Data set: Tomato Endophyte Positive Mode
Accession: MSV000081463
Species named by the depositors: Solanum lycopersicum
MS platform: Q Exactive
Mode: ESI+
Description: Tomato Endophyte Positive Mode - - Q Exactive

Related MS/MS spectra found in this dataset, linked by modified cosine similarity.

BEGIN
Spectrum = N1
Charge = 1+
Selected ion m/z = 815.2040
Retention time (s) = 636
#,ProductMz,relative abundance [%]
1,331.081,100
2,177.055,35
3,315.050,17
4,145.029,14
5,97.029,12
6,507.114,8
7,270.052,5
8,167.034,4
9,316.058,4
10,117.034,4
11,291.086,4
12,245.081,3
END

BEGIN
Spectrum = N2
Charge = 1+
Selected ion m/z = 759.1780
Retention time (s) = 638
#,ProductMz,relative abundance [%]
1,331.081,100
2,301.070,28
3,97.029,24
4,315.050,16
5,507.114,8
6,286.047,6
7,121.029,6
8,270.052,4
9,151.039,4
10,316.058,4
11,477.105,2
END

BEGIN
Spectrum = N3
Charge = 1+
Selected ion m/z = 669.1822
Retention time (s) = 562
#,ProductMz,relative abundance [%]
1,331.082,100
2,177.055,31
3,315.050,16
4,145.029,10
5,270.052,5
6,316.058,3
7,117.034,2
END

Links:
N3 to N1: +146.022, +C5H6O5
N2 to N1: +56.026, +C3H4O

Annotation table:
N1: C38H38O20, [M+H]+: COc1cc(-c2cc(=O)c3c(O)cc(OC4OC(C(=O)O)C(O)C(O)C4OC4OC(COC(=O)C=Cc5ccc(O)cc5)C(O)C(O)C4O)cc3o2)cc(OC)c1O or an isomer (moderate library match).
N3: Ion formula C33H33O15+; adduct and structure open. Class: Flavonoids.
N2: N1 -C3H4O, so C35H34O19 as [M+H]+; structure inferred from the neighbour only.
